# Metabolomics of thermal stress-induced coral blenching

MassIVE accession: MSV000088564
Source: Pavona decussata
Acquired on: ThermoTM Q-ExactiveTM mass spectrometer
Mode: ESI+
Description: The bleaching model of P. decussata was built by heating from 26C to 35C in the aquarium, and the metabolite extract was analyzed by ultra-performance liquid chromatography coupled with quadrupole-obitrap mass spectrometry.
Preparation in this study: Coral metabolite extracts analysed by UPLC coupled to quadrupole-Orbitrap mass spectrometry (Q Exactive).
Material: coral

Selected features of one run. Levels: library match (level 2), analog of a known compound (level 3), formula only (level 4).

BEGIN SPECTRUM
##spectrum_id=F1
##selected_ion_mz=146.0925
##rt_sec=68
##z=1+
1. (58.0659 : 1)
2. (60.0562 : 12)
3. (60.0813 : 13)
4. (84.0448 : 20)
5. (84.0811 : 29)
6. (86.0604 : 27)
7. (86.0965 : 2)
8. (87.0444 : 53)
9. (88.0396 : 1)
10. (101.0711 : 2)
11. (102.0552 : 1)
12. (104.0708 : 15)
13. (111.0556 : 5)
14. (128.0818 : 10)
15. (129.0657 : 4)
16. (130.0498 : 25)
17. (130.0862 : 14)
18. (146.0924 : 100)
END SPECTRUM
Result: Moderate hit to 4-guanidinobutanoic acid, O=C(O)CCCNC(=N)N; C5H11N3O2 as [M+H]+. The formula is firmer than the structure. Compound class: Organic acids and derivatives / Carboxylic acids and derivatives.
Peaks: 60.0813 C3H10N+ loss of C2H2N2O2; 86.0604 C4H8NO+ loss of CH4N2O; 87.0444 C4H7O2+ loss of CH5N3; 104.0708 C4H10NO2+ loss of CH2N2; 111.0556 C5H7N2O+ loss of H2O + NH3; 128.0818 C5H10N3O+ loss of H2O; 129.0657 C5H9N2O2+ loss of NH3; 146.0924 precursor

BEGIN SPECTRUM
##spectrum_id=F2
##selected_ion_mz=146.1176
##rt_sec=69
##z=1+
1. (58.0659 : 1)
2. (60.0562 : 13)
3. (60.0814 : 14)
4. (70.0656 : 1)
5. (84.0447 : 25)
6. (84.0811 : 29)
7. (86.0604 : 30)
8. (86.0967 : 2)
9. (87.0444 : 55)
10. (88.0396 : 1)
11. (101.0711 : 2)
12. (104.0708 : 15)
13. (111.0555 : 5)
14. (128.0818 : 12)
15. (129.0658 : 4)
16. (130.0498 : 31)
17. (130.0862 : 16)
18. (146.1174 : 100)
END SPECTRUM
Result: Ion formula C7H16NO2+; adduct and structure open.
Peaks: 60.0814 C3H10N+ loss of C4H6O2; 84.0447 C4H6NO+ loss of C3H10O; 84.0811 C5H10N+ loss of C2H6O2; 86.0604 C4H8NO+ loss of C3H8O; 87.0444 C4H7O2+ loss of C3H9N; 104.0708 C4H10NO2+ loss of C3H6; 130.0862 C6H12NO2+ loss of CH4; 146.1174 precursor

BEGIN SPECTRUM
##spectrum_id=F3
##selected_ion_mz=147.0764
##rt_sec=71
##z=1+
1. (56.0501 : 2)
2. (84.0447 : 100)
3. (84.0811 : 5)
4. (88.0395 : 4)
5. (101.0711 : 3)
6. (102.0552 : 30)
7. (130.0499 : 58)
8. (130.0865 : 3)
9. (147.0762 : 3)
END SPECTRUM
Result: [M+H]+ of Glutamine (C5H10N2O3); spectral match. NC(=O)CCC(N)C(=O)O. Belongs to Carboxylic acids and derivatives.
Peaks: 56.0501 C3H6N+ loss of C2H5NO3; 84.0447 C4H6NO+ loss of CH5NO2; 101.0711 C4H9N2O+ loss of CH2O2; 102.0552 C4H8NO2+ loss of CH3NO; 130.0499 C5H8NO3+ loss of NH3; 147.0762 precursor

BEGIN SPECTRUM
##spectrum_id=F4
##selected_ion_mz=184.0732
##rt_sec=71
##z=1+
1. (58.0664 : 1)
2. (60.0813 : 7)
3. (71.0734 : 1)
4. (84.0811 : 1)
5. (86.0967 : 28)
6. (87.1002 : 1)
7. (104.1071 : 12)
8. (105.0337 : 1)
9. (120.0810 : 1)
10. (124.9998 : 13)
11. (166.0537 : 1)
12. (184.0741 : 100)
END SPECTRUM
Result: C5H15NO4P, seen as [M]+; assigned to Phosphocholine, C[N+](C)(C)CCOP(=O)([O-])O.
Peaks: 60.0813 C3H10N+ protonated trimethylamine; 84.0811 C5H10N+ loss of H5O4P; 86.0967 C5H12N+ loss of H3PO4; 104.1071 C5H14NO+ choline; 124.9998 C2H6O4P+ loss of C3H9N; 184.0741 precursor
Candidates for C5H14NO4P [M]+, with the chance of each: Phosphocholine, C[N+](C)(C)CCOP(=O)([O-])O: 93%; something else: 7%

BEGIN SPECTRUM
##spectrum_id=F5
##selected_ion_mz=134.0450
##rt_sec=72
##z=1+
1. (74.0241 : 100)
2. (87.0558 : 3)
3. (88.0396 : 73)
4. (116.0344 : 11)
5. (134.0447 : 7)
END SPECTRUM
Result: C4H7NO4, seen as [M+H]+; assigned to Aspartic acid, NC(CC(=O)O)C(=O)O. Class: Carboxylic acids and derivatives.
Peaks: 74.0241 C2H4NO2+ loss of C2H4O2; 88.0396 C3H6NO2+ loss of CH2O2; 116.0344 C4H6NO3+ loss of H2O; 134.0447 precursor
Candidates for C4H7NO4 [M+H]+, with the chance of each: Aspartic acid, NC(CC(=O)O)C(=O)O: 97%; something else: 3%

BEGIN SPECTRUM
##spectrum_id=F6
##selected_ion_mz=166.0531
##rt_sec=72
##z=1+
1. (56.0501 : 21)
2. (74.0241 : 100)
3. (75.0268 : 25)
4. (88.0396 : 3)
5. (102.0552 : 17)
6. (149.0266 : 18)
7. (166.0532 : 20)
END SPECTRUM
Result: [M+H]+, C5H11NO3S, C(=O)(O)C(N)CCS(C)=O, Methionine sulfoxide [level 2]. (Organic acids and derivatives / Carboxylic acids and derivatives).
Peaks: 56.0501 C3H6N+ loss of C2H6O3S; 74.0241 C2H4NO2+ loss of C3H8OS; 102.0552 C4H8NO2+ loss of CH4OS; 149.0266 C5H9O3S+ loss of NH3; 166.0532 precursor

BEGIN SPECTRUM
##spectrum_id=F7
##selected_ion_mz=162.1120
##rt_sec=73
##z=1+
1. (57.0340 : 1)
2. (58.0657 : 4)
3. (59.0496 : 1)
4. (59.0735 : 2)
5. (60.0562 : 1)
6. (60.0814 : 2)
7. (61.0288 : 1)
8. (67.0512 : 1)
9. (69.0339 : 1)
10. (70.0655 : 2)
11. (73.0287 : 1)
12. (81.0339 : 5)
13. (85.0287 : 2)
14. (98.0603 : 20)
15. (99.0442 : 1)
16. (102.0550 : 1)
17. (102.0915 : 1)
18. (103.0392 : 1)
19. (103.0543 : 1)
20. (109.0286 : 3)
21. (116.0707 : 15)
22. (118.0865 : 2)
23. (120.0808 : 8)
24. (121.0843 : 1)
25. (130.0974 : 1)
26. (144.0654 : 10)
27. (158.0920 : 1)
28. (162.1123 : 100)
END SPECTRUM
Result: Ion formula C7H16NO3+; adduct and structure open.
Peaks: 58.0657 C3H8N+ loss of C4H8O3; 60.0814 C3H10N+ loss of C4H6O3; 69.0339 C4H5O+ loss of C3H11NO2; 70.0655 C4H8N+ loss of C3H8O3; 81.0339 C5H5O+ loss of C2H11NO2; 85.0287 C4H5O2+ loss of C3H11NO; 98.0603 C5H8NO+ loss of C2H8O2; 102.0550 C4H8NO2+ loss of C3H8O; 116.0707 C5H10NO2+ loss of C2H6O; 118.0865 C5H12NO2+ loss of C2H4O; 162.1123 precursor

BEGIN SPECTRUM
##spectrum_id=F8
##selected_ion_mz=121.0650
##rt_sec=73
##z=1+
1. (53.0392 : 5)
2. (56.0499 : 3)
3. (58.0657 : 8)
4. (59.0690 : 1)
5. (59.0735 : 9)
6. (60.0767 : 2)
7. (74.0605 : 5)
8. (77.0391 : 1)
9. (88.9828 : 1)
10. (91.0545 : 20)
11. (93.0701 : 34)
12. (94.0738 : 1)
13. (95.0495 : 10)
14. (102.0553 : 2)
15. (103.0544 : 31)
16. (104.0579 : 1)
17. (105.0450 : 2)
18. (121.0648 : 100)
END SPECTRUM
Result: Ion formula C8H9O+; adduct and structure open.
Peaks: 53.0392 C4H5+ loss of C4H4O; 91.0545 C7H7+ loss of CH2O; 93.0701 C7H9+ loss of CO; 95.0495 C6H7O+ loss of C2H2; 103.0544 C8H7+ loss of H2O; 121.0648 precursor

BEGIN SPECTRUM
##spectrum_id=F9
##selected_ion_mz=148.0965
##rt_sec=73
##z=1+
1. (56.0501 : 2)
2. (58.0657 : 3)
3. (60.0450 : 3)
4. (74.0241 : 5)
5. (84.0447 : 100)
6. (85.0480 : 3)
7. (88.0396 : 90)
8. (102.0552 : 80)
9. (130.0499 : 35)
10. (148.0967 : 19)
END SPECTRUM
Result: Ion formula C6H14NO3+; adduct and structure open.
Peaks: 74.0241 C2H4NO2+ loss of C4H10O; 84.0447 C4H6NO+ loss of C2H8O2; 88.0396 C3H6NO2+ loss of C3H8O; 102.0552 C4H8NO2+ loss of C2H6O; 148.0967 precursor

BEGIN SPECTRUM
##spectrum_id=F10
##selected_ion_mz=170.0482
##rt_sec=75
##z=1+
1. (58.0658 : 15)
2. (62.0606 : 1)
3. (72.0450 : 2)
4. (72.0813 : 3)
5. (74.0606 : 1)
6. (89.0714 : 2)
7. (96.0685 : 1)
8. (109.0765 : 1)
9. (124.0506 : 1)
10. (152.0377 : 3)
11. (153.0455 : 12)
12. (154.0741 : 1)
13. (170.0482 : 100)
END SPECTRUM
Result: Likely formula C4H11NO4S ([M+H]+, ion C4H12NO4S+). Class: Organic sulfonic acids and derivatives.
Peaks: 58.0658 C3H8N+ loss of CH4O4S; 62.0606 C2H8NO+ loss of C2H4O3S; 72.0450 C3H6NO+ loss of CH6O3S; 72.0813 C4H10N+ loss of H2O4S; 74.0606 C3H8NO+ loss of CH4O3S; 152.0377 C4H10NO3S+ loss of H2O; 170.0482 precursor
Candidates for C4H11NO4S [M+H]+, with the chance of each: C[N+](C)([O-])CCS(=O)(=O)O (in silico): 19%; something else: 81%

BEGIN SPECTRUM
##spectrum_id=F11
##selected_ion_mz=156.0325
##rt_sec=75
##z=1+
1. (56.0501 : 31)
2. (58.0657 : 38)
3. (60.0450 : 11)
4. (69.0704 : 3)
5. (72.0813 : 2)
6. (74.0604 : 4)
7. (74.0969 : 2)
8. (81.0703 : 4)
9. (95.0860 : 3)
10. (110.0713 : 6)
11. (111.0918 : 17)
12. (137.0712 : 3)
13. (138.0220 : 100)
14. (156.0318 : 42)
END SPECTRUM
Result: Putatively Cysteinolic acid (C3H9NO4S, [M+H]+): NC(CO)CS(=O)(=O)O. (Organic acids and derivatives / Organic sulfonic acids and derivatives).
Peaks: 56.0501 C3H6N+ loss of H4O4S; 58.0657 C3H8N+ loss of H2O4S; 60.0450 C2H6NO+ loss of CH4O3S; 74.0604 C3H8NO+ loss of H2O3S; 138.0220 C3H8NO3S+ loss of H2O; 156.0318 precursor

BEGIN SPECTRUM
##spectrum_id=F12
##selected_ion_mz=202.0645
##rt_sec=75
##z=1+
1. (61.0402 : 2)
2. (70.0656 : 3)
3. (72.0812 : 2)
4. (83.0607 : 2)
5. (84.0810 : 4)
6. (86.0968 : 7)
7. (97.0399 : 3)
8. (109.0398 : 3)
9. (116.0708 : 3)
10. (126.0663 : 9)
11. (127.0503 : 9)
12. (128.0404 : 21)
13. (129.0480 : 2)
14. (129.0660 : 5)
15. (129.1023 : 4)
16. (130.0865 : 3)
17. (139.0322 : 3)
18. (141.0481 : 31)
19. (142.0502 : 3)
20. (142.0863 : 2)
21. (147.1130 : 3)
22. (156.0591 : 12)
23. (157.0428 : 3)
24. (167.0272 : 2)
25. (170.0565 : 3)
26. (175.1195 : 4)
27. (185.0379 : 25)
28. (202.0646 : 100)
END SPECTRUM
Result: Likely formula C7H11N3O2S ([M+H]+, ion C7H12N3O2S+). Class: Carboxylic acids and derivatives.
Peaks: 70.0656 C4H8N+ loss of C3H4N2O2S; 72.0812 C4H10N+ loss of C3H2N2O2S; 83.0607 C4H7N2+ loss of C3H5NO2S; 84.0810 C5H10N+ loss of C2H2N2O2S; 86.0968 C5H12N+ loss of C2N2O2S; 97.0399 C4H5N2O+ loss of C3H7NOS; 109.0398 C5H5N2O+ loss of C2H7NOS; 116.0708 C5H10NO2+ loss of C2H2N2S; 126.0663 C5H8N3O+ loss of C2H4OS; 127.0503 C5H7N2O2+ loss of C2H5NS; 129.0480 C5H9N2S+ loss of C2H3NO2; 129.0660 C5H9N2O2+ loss of C2H3NS; 130.0865 C6H12NO2+ loss of CN2S; 139.0322 C6H7N2S+ loss of CH5NO2; 141.0481 C6H9N2S+ loss of CH3NO2; 142.0863 C7H12NO2+ loss of N2S; 156.0591 C6H10N3S+ loss of CH2O2; 157.0428 C6H9N2OS+ loss of CH3NO; 167.0272 C7H7N2OS+ loss of H2O + NH3; 185.0379 C7H9N2O2S+ loss of NH3; 202.0646 precursor
Candidates for C7H11N3O2S [M+H]+, with the chance of each: Ovothiol A, Cn1cnc(S)c1CC(N)C(=O)O: 53%; Cn1cnc(CC(N)C(=O)O)c1S: 9%; Cn1c(CC(N)C(=O)O)c[nH]c1=S: 5%; something else: 33%

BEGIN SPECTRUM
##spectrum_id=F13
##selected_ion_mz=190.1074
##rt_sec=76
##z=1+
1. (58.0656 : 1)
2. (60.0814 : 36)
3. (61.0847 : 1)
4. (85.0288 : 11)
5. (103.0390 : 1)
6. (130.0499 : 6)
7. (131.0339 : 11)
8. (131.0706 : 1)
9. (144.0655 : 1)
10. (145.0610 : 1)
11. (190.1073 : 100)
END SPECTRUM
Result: Ion formula C8H16NO4+; adduct and structure open.
Peaks: 60.0814 C3H10N+ loss of C5H6O4; 85.0288 C4H5O2+ loss of C4H11NO2; 130.0499 C5H8NO3+ loss of C3H8O; 131.0339 C5H7O4+ loss of C3H9N; 190.1073 precursor

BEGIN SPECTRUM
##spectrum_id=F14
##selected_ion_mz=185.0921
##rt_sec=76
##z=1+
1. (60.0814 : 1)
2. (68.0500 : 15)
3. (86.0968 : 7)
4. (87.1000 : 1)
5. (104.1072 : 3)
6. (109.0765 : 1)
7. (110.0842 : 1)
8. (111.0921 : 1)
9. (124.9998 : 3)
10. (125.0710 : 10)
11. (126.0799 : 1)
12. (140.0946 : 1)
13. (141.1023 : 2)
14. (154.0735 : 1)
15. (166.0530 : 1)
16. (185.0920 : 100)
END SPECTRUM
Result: Ion formula C8H13N2O3+; adduct and structure open.
Peaks: 60.0814 C3H10N+ loss of C5H3NO3; 68.0500 C4H6N+ loss of C4H7NO3; 86.0968 C5H12N+ loss of C3HNO3; 109.0765 C6H9N2+ loss of C2H4O3; 111.0921 C6H11N2+ loss of C2H2O3; 125.0710 C6H9N2O+ loss of C2H4O2; 141.1023 C7H13N2O+ loss of CO2; 185.0920 precursor
Candidates for C8H12N2O3 [M+H]+, with the chance of each: COC(C(=O)[O-])c1cn(C)c[n+]1C: 27%; something else: 73%

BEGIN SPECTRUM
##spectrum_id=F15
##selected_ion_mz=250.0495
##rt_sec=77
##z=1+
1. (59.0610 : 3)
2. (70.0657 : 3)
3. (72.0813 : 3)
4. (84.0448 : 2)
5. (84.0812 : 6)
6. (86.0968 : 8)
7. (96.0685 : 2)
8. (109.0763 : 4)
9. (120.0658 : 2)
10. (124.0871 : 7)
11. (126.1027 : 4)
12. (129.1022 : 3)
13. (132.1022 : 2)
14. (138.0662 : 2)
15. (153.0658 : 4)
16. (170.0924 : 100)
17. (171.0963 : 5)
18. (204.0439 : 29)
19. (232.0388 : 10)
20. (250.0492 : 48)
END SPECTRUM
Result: Likely formula C7H11N3O5S ([M+H]+, ion C7H12N3O5S+). Class: Carboxylic acids and derivatives.
Peaks: 84.0812 C5H10N+ loss of C2H2N2O5S; 86.0968 C5H12N+ loss of C2N2O5S; 124.0871 C6H10N3+ loss of CH2O5S; 153.0658 C7H9N2O2+ loss of H3NO3S; 170.0924 C7H12N3O2+ loss of SO3; 204.0439 C6H10N3O3S+ loss of CH2O2; 232.0388 C7H10N3O4S+ loss of H2O; 250.0492 precursor
Candidates for C7H11N3O5S [M+H]+, with the chance of each: Cn1cnc(CC(NS(=O)(=O)O)C(=O)O)c1 (in silico): 16%; Cn1cncc1CC(NS(=O)(=O)O)C(=O)O (in silico): 5%; something else: 79%

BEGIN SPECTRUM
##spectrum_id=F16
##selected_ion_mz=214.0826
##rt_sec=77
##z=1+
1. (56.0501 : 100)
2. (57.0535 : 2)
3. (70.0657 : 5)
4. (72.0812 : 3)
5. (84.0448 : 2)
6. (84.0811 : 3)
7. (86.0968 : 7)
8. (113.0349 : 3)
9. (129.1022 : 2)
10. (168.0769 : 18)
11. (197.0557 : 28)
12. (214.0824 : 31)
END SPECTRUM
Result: Likely formula C8H11N3O4 ([M+H]+, ion C8H12N3O4+). Class: Carboxylic acids and derivatives.
Peaks: 56.0501 C3H6N+ loss of C5H6N2O4; 70.0657 C4H8N+ loss of C4H4N2O4; 86.0968 C5H12N+ loss of C3N2O4; 168.0769 C7H10N3O2+ loss of CH2O2; 197.0557 C8H9N2O4+ loss of NH3; 214.0824 precursor

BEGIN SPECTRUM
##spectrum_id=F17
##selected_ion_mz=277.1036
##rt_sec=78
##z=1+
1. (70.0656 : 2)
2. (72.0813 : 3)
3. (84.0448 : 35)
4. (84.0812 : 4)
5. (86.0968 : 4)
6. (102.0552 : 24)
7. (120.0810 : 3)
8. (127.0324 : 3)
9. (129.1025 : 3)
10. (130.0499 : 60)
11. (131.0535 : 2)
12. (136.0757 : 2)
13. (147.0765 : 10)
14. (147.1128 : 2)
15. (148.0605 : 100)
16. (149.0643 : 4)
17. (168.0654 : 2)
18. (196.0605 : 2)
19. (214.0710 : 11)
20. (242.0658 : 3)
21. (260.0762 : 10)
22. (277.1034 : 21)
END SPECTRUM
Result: [M+H]+ of .gamma.-Glutamyl-L-glutamic Acid (C10H16N2O7); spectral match. NC(CCC(=O)NC(CCC(=O)O)C(=O)O)C(=O)O. Class: Organic acids and derivatives > Carboxylic acids and derivatives.
Peaks: 70.0656 C4H8N+; 84.0448 C4H6NO+ loss of C6H11NO6; 84.0812 C5H10N+ loss of C5H7NO7; 102.0552 C4H8NO2+ loss of C6H9NO5; 130.0499 C5H8NO3+ loss of C5H9NO4; 147.0765 C5H11N2O3+ loss of C5H6O4; 148.0605 C5H10NO4+ loss of C5H7NO3; 168.0654 C8H10NO3+ loss of C2H7NO4; 196.0605 C9H10NO4+ loss of CH7NO3; 214.0710 C9H12NO5+ loss of CH5NO2; 242.0658 C10H12NO6+ loss of H2O + NH3; 260.0762 C10H14NO7+ loss of NH3; 277.1034 precursor

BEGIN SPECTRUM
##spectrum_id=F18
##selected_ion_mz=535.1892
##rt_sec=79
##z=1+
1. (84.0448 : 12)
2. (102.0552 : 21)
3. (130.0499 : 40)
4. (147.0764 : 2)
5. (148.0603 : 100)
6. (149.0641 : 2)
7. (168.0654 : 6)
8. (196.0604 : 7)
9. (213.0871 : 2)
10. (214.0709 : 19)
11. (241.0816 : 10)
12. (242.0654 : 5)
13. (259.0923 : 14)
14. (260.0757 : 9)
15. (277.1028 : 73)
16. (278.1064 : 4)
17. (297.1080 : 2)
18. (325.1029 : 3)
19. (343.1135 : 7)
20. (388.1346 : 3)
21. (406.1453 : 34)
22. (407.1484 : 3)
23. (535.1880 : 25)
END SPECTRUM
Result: Likely formula C20H30N4O13 ([M+H]+, ion C20H31N4O13+). Class: Carboxylic acids and derivatives.
Peaks: 84.0448 C4H6NO+; 102.0552 C4H8NO2+; 130.0499 C5H8NO3+; 148.0603 C5H10NO4+; 168.0654 C8H10NO3+; 196.0604 C9H10NO4+; 214.0709 C9H12NO5+; 241.0816 C10H13N2O5+; 259.0923 C10H15N2O6+; 277.1028 C10H17N2O7+; 343.1135 C14H19N2O8+ loss of C6H12N2O5; 406.1453 C15H24N3O10+ loss of C5H7NO3; 535.1880 precursor
Candidates for C20H30N4O13 [M+H]+, with the chance of each: NC(CCC(=O)NC(CCC(=O)NC(CCC(=O)NC(CCC(=O)O)C(=O)O)C(=O)O)C(=O)O)C(=O)O (in silico): 15%; NC(CCC(=O)NC(CCC(=O)NC(CCC(=O)O)C(=O)NC(CCC(=O)O)C(=O)O)C(=O)O)C(=O)O: 14%; NC(CCC(=O)NC(CCC(=O)O)C(=O)NC(CCC(=O)NC(CCC(=O)O)C(=O)O)C(=O)O)C(=O)O: 10%; something else: 61%

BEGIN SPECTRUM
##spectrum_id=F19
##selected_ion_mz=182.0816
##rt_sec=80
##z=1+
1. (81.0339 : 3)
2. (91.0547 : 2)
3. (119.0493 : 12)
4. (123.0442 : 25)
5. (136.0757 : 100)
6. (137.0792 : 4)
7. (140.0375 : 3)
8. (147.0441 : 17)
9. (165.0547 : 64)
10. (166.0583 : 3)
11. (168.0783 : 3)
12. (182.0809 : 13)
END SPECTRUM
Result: Putatively Tyrosine (C9H11NO3, [M+H]+): C(N)(Cc1ccc(O)cc1)C(=O)O. Belongs to Carboxylic acids and derivatives.
Peaks: 91.0547 C7H7+ loss of C2H5NO3; 119.0493 C8H7O+ loss of CH5NO2; 123.0442 C7H7O2+ loss of C2H5NO; 136.0757 C8H10NO+ loss of CH2O2; 147.0441 C9H7O2+ loss of H2O + NH3; 165.0547 C9H9O3+ loss of NH3; 182.0809 precursor

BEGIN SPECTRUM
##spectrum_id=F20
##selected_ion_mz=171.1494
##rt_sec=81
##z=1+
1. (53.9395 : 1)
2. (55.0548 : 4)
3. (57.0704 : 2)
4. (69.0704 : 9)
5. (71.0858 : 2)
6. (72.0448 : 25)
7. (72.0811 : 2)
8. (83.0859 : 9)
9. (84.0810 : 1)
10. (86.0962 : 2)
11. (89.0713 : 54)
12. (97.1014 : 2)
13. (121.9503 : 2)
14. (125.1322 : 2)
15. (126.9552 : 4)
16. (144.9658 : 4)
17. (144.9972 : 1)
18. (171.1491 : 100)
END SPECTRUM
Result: Likely formula C9H18N2O ([M+H]+, ion C9H19N2O+).
Peaks: 55.0548 C4H7+ loss of C5H12N2O; 57.0704 C4H9+ loss of C5H10N2O; 69.0704 C5H9+ loss of C4H10N2O; 72.0448 C3H6NO+ loss of C6H13N; 83.0859 C6H11+ loss of C3H8N2O; 89.0713 C3H9N2O+ loss of C6H10; 171.1491 precursor
Candidates for C9H18N2O [M+H]+, with the chance of each: 3-Cyclohexyl-1,1-dimethylurea, CN(C)C(=O)NC1CCCCC1: 49%; something else: 51%

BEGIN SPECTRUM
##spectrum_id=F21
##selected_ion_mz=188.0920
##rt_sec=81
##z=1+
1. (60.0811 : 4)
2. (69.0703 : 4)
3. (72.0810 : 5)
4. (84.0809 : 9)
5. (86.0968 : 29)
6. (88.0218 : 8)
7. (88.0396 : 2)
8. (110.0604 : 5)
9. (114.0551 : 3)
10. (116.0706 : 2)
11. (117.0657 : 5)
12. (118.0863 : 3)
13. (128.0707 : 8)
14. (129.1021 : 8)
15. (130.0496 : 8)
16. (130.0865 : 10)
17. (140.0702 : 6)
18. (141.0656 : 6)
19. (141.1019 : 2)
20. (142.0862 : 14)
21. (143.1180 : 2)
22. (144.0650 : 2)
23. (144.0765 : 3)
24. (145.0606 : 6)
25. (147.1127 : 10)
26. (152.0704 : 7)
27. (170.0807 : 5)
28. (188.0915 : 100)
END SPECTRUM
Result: Ion formula C8H14NO4+; adduct and structure open. Possibly formed in the source.
Peaks: 60.0811 C3H10N+ loss of C5H4O4; 69.0703 C5H9+ loss of C3H5NO4; 72.0810 C4H10N+ loss of C4H4O4; 84.0809 C5H10N+ loss of C3H4O4; 86.0968 C5H12N+ loss of C3H2O4; 88.0396 C3H6NO2+ loss of C5H8O2; 110.0604 C6H8NO+ loss of C2H6O3; 114.0551 C5H8NO2+ loss of C3H6O2; 116.0706 C5H10NO2+ loss of C3H4O2; 118.0863 C5H12NO2+ loss of C3H2O2; 128.0707 C6H10NO2+ loss of C2H4O2; 130.0496 C5H8NO3+ loss of C3H6O; 130.0865 C6H12NO2+ loss of C2H2O2; 140.0702 C7H10NO2+ loss of CH4O2; 142.0862 C7H12NO2+ loss of CH2O2; 144.0650 C6H10NO3+ loss of C2H4O; 152.0704 C8H10NO2+ loss of 2 H2O; 170.0807 C8H12NO3+ loss of H2O; 188.0915 precursor

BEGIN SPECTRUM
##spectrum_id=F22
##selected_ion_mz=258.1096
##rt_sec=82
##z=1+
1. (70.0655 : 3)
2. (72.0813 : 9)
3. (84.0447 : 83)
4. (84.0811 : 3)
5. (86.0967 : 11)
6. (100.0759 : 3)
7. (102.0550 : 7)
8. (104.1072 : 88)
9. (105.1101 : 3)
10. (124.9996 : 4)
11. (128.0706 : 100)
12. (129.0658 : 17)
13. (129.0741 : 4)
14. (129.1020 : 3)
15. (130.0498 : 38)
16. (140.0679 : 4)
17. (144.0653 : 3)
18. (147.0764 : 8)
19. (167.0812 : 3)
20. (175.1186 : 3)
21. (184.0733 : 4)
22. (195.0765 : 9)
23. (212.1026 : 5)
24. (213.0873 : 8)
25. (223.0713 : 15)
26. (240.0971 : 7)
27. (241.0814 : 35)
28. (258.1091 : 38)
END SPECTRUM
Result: Ion formula C8H21NO6P+; adduct and structure open.
Peaks: 72.0813 C4H10N+ loss of C4H11O6P; 84.0447 C4H6NO+ loss of C4H15O5P; 86.0967 C5H12N+ loss of C3H9O6P; 102.0550 C4H8NO2+ loss of C4H13O4P; 104.1072 C5H14NO+ loss of C3H7O5P; 128.0706 C6H10NO2+ loss of C2H11O4P; 130.0498 C5H8NO3+ loss of C3H13O3P; 258.1091 precursor
